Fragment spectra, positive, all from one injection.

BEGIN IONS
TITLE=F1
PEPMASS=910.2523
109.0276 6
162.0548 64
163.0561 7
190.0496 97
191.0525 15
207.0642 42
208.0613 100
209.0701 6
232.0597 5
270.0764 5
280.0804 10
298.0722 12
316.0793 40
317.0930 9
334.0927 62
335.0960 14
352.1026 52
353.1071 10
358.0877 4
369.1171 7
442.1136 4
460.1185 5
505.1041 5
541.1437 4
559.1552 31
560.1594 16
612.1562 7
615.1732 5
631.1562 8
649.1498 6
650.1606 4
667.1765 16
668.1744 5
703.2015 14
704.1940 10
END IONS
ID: Not annotated. Eluted at 247 s.

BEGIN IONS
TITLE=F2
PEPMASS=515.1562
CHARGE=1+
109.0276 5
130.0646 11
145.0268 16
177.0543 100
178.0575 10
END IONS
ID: The ion is C26H27O11+. Confidence 0.96. Eluted at 279 s.
Peak assignments: m/z 109.0276 C6H5O2+; m/z 177.0543 C10H9O3+

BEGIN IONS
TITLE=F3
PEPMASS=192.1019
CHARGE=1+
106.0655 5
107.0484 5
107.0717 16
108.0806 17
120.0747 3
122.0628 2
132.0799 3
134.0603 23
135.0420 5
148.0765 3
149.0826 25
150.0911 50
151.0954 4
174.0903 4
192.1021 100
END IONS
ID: The ion is C11H14NO2+. Confidence 1.00. Eluted at 166 s.
Peak assignments: m/z 106.0655 C7H8N+ (loss of C4H6O2); m/z 107.0484 C7H7O+ (loss of C4H7NO); m/z 108.0806 C7H10N+ (loss of C4H4O2); m/z 132.0799 C9H10N+ (loss of C2H4O2); m/z 134.0603 C8H8NO+ (loss of C3H6O); m/z 148.0765 C9H10NO+ (loss of C2H4O); m/z 149.0826 C9H11NO+•; m/z 150.0911 C9H12NO+ (loss of C2H2O); m/z 192.1021 precursor

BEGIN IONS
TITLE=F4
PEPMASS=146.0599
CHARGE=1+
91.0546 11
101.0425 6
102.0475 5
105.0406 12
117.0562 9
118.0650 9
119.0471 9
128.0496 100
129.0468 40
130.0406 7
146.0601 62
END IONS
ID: The ion is C9H8NO+. Possibly formed in the source. Confidence 0.98. Eluted at 176 s.
Peak assignments: m/z 91.0546 C7H7+ (loss of C2HNO); m/z 118.0650 C8H8N+ (loss of CO); m/z 128.0496 C9H6N+ (loss of H2O); m/z 146.0601 precursor

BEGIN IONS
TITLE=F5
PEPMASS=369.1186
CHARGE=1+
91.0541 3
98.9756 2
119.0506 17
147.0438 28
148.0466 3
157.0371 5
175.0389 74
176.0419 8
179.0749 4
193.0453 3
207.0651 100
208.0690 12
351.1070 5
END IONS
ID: The ion is C17H21O9+. Likely class: Cinnamic acids and derivatives. Confidence 1.00. Eluted at 279 s.
Peak assignments: m/z 147.0438 C9H7O2+; m/z 175.0389 C10H7O3+; m/z 207.0651 C11H11O4+; m/z 351.1070 C17H19O8+ (loss of H2O)

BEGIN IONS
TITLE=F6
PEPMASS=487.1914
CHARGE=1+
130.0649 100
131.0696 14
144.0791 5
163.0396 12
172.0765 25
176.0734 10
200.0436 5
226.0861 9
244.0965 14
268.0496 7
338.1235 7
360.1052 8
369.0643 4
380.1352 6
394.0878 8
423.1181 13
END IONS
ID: Likely formula C21H27NO11 ([M+NH4]+, ion C21H31N2O11+). Confidence 0.96. Eluted at 168 s.
Peak assignments: m/z 130.0649 C9H8N+; m/z 163.0396 C9H7O3+; m/z 172.0765 C11H10NO+; m/z 226.0861 C14H12NO2+; m/z 244.0965 C14H14NO3+; m/z 338.1235 C16H20NO7+; m/z 380.1352 C18H22NO8+; m/z 423.1181 C19H21NO10+•

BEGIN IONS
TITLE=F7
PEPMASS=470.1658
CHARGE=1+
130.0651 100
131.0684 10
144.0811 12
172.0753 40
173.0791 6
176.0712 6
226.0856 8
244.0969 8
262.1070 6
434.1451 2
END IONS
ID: Likely formula C21H27NO11 ([M+H]+, ion C21H28NO11+). Confidence 1.00. Eluted at 159 s.
Peak assignments: m/z 130.0651 C9H8N+; m/z 144.0811 C10H10N+; m/z 172.0753 C11H10NO+; m/z 176.0712 C10H10NO2+; m/z 226.0856 C14H12NO2+; m/z 244.0969 C14H14NO3+; m/z 262.1070 C14H16NO4+
Chance of each structure for C21H27NO11 [M+H]+: 9% O=C(Cc1cn(C2OC(CO)C(O)C2O)c2ccccc12)OCC1OC(O)C(O)C(O)C1O (in silico); 4% O=C(O)Cc1cn(C2OCC(O)C(O)C2OC2OC(CO)C(O)C(O)C2O)c2ccccc12; 3% O=C(Cc1cn(C2OC(CO)C(O)C2O)c2ccccc12)OC1OC(CO)C(O)C(O)C1O (in silico); 84% something else

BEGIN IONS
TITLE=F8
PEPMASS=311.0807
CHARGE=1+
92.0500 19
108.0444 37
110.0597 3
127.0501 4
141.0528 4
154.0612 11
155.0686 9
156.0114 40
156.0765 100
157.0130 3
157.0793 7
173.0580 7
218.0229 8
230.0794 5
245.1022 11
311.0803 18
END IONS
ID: Sulfadimethoxine, C12H14N4O4S, [M+H]+, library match (level 2). SMILES n1c(NS(=O)(=O)c2ccc(N)cc2)cc(OC)nc1OC The spectrum does not separate it from Sulfadoxine (COc1ncnc(NS(=O)(=O)c2ccc(N)cc2)c1OC). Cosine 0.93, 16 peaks. Eluted at 264 s.
Peak assignments: m/z 92.0500 C6H6N+; m/z 108.0444 C6H6NO+; m/z 110.0597 C6H8NO+; m/z 127.0501 C5H7N2O2+; m/z 154.0612 C6H8N3O2+; m/z 156.0114 C6H6NO2S+; m/z 156.0765 C6H10N3O2+; m/z 218.0229 C6H8N3O4S+ (loss of C6H7N); m/z 245.1022 C12H13N4O2+ (loss of H2O2S); m/z 311.0803 precursor

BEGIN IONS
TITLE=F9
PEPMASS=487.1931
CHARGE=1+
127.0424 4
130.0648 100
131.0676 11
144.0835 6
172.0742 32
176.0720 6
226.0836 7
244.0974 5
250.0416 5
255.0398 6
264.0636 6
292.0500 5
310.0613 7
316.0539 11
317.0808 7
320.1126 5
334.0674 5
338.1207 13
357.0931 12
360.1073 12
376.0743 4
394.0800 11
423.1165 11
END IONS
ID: Likely formula C21H27NO11 ([M+NH4]+, ion C21H31N2O11+). Confidence 0.94. Eluted at 163 s.
Peak assignments: m/z 130.0648 C9H8N+; m/z 244.0974 C14H14NO3+; m/z 255.0398 C13H7N2O4+; m/z 316.0539 C11H12N2O9+•; m/z 320.1126 C16H18NO6+; m/z 357.0931 C14H17N2O9+; m/z 360.1073 C18H18NO7+; m/z 423.1165 C19H21NO10+•

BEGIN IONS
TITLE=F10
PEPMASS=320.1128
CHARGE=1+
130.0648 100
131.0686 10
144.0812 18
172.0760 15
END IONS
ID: The ion is C16H18NO6+. Confidence 0.96. Eluted at 208 s.
Peak assignments: m/z 130.0648 C9H8N+; m/z 144.0812 C10H10N+; m/z 172.0760 C11H10NO+

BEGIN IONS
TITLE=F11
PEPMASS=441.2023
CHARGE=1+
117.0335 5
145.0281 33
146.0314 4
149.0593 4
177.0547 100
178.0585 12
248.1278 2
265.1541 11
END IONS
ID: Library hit: Diferuloyl putrescine; C24H28N2O6; [M+H]+; COc1cc(C=CC(=O)NCCCCNC(=O)C=Cc2ccc(O)c(OC)c2)ccc1O. Eluted at 259 s.
Peak assignments: m/z 117.0335 C8H5O+; m/z 145.0281 C9H5O2+; m/z 149.0593 C9H9O2+ from *C=Cc1ccc(O)c(OC)c1; m/z 177.0547 C10H9O3+ feruloyl acylium; m/z 248.1278 C14H18NO3+ from *CCCCNC(=O)C=Cc1ccc(O)c(OC)c1; m/z 265.1541 C14H21N2O3+ from *NCCCCNC(=O)C=Cc1ccc(O)c(OC)c1

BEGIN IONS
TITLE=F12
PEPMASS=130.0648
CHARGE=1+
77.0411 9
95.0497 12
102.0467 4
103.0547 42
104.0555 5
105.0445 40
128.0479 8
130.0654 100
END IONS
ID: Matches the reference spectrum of Quinoline. Formula C9H7N, ion [M+H]+, structure c1cnc2ccccc2c1. The spectrum does not separate it from Isoquinoline (c1ccc2cnccc2c1). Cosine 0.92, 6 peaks. Eluted at 297 s.
Peak assignments: m/z 103.0547 C8H7+ (loss of HCN); m/z 130.0654 precursor

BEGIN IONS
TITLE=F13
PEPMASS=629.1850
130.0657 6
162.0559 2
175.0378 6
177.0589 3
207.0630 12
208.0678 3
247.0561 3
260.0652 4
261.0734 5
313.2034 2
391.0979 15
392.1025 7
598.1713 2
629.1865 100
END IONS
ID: No annotation. Eluted at 279 s.

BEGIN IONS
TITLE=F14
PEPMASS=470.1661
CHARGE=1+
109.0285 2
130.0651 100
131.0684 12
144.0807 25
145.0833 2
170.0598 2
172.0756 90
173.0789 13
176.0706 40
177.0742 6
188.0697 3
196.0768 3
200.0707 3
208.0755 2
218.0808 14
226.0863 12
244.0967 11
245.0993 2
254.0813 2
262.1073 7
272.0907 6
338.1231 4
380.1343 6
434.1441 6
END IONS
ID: Likely formula C21H27NO11 ([M+H]+, ion C21H28NO11+). Confidence 0.99. Eluted at 187 s.
Peak assignments: m/z 130.0651 C9H8N+; m/z 144.0807 C10H10N+; m/z 172.0756 C11H10NO+; m/z 176.0706 C10H10NO2+; m/z 218.0808 C12H12NO3+; m/z 226.0863 C14H12NO2+; m/z 244.0967 C14H14NO3+; m/z 262.1073 C14H16NO4+; m/z 272.0907 C15H14NO4+; m/z 380.1343 C18H22NO8+ (loss of C3H6O3); m/z 434.1441 C21H24NO9+ (loss of 2 H2O)
Chance of each structure for C21H27NO11 [M+H]+: 9% O=C(Cc1cn(C2OC(CO)C(O)C2O)c2ccccc12)OCC1OC(O)C(O)C(O)C1O (in silico); 4% O=C(O)Cc1cn(C2OCC(O)C(O)C2OC2OC(CO)C(O)C(O)C2O)c2ccccc12; 3% O=C(Cc1cn(C2OC(CO)C(O)C2O)c2ccccc12)OC1OC(CO)C(O)C(O)C1O (in silico); 84% something else

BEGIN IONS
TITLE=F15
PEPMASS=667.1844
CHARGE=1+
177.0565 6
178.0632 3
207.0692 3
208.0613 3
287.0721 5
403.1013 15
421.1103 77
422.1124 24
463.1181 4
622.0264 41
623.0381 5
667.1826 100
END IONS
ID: Likely formula C28H36O17 ([M+Na]+, ion C28H36NaO17+). Likely class: Carboxylic acids and derivatives. Confidence 0.98. Eluted at 254 s.
Peak assignments: m/z 421.1103 C18H22NaO10+; m/z 667.1826 precursor
Chance of each structure for C28H36O17 [M+Na]+: 5% COc1cc(C=CC(=O)OC2C(O)C(CO)OC2(COC(C)=O)OC2OC(COC(C)=O)C(O)C(OC(C)=O)C2O)ccc1O (in silico); 5% COc1cc(C=CC(=O)OC2C(O)C(CO)OC2(COC(C)=O)OC2OC(COC(C)=O)C(O)C(O)C2OC(C)=O)ccc1O; 90% something else

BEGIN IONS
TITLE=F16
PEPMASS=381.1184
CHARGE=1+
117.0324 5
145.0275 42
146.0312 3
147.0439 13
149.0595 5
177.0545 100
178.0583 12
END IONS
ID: The ion is C18H21O9+. Confidence 0.96. Eluted at 252 s.
Peak assignments: m/z 145.0275 C9H5O2+; m/z 147.0439 C9H7O2+; m/z 149.0595 C9H9O2+; m/z 177.0545 C10H9O3+

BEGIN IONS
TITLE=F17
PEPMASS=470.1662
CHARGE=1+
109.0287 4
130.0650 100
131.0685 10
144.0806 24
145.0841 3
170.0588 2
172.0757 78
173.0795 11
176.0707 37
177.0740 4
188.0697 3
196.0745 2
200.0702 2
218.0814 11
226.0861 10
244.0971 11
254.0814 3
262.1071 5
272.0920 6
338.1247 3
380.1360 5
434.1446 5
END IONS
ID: Likely formula C21H27NO11 ([M+H]+, ion C21H28NO11+). Confidence 0.99. Eluted at 188 s.
Peak assignments: m/z 130.0650 C9H8N+; m/z 144.0806 C10H10N+; m/z 172.0757 C11H10NO+; m/z 176.0707 C10H10NO2+; m/z 218.0814 C12H12NO3+; m/z 226.0861 C14H12NO2+; m/z 244.0971 C14H14NO3+; m/z 262.1071 C14H16NO4+; m/z 272.0920 C15H14NO4+; m/z 380.1360 C18H22NO8+ (loss of C3H6O3); m/z 434.1446 C21H24NO9+ (loss of 2 H2O)
Chance of each structure for C21H27NO11 [M+H]+: 9% O=C(Cc1cn(C2OC(CO)C(O)C2O)c2ccccc12)OCC1OC(O)C(O)C(O)C1O (in silico); 4% O=C(O)Cc1cn(C2OCC(O)C(O)C2OC2OC(CO)C(O)C(O)C2O)c2ccccc12; 3% O=C(Cc1cn(C2OC(CO)C(O)C2O)c2ccccc12)OC1OC(CO)C(O)C(O)C1O (in silico); 84% something else

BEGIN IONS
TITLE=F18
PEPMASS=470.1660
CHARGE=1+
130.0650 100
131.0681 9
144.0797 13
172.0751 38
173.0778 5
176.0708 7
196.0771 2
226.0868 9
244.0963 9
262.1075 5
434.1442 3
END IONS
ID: Likely formula C21H27NO11 ([M+H]+, ion C21H28NO11+). Confidence 1.00. Eluted at 157 s.
Peak assignments: m/z 130.0650 C9H8N+; m/z 172.0751 C11H10NO+; m/z 176.0708 C10H10NO2+; m/z 226.0868 C14H12NO2+; m/z 244.0963 C14H14NO3+; m/z 262.1075 C14H16NO4+
Chance of each structure for C21H27NO11 [M+H]+: 9% O=C(Cc1cn(C2OC(CO)C(O)C2O)c2ccccc12)OCC1OC(O)C(O)C(O)C1O (in silico); 4% O=C(O)Cc1cn(C2OCC(O)C(O)C2OC2OC(CO)C(O)C(O)C2O)c2ccccc12; 3% O=C(Cc1cn(C2OC(CO)C(O)C2O)c2ccccc12)OC1OC(CO)C(O)C(O)C1O (in silico); 84% something else

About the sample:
Source given for the study: food metagenome
MS platform: maXis
This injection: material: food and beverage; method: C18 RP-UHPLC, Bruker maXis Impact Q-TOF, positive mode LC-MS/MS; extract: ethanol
Study: Global Foodomics dataset 3500
Tags: food
